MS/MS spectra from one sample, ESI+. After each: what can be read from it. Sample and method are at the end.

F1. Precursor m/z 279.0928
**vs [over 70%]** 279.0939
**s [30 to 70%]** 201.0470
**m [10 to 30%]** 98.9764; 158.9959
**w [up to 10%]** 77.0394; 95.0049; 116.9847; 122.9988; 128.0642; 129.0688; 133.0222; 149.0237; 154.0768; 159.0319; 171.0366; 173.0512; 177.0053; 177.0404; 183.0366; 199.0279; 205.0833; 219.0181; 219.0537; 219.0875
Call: Triphenylphosphine oxide, O=P(c1ccccc1)(c1ccccc1)c1ccccc1 or a close isomer (C18H15OP, [M+H]+). Class: Benzene and substituted derivatives. Retention 35 s.
Ranked candidates for C18H15OP [M+H]+: Triphenylphosphine oxide, O=P(c1ccccc1)(c1ccccc1)c1ccccc1: 44%; none of these: 56%
Annotated peaks: 201.0470: C12H10OP+; 279.0939: precursor

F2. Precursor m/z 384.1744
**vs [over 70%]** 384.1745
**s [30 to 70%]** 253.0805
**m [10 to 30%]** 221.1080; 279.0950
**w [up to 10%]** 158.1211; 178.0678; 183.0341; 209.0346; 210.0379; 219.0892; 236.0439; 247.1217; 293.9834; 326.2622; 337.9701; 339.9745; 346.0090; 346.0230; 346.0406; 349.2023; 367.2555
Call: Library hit: Quetiapine; C21H25N3O2S; [M+H]+; OCCOCCN1CCN(C2=Nc3ccccc3Sc3ccccc32)CC1. Compound class: Organoheterocyclic compounds > Benzothiazepines. Retention 38 s.
Annotated peaks: 210.0379: C13H8NS+ from *C1=Nc2ccccc2Sc2ccccc21; 221.1080: C15H13N2+; 247.1217: C17H15N2+; 253.0805: C15H13N2S+; 279.0950: C17H15N2S+; 384.1745: precursor

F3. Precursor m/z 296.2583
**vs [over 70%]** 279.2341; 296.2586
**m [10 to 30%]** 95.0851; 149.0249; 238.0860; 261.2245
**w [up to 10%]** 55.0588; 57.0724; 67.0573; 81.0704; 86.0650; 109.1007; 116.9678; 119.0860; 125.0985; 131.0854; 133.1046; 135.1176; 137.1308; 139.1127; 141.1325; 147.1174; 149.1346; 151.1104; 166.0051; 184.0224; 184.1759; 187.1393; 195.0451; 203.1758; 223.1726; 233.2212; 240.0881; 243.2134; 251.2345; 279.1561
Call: Composition C18H34NO2+; not identified further. Retention 61 s.
Annotated peaks: 81.0704: C6H9+; 95.0851: C7H11+; 109.1007: C8H13+; 135.1176: C10H15+; 279.2341: C18H31O2+; 296.2586: precursor

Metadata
Organism: Homo sapiens
Method: positive mode QTOF
Clinical group: bipolar disorder (type I)
Material: fasted plasma
Dataset: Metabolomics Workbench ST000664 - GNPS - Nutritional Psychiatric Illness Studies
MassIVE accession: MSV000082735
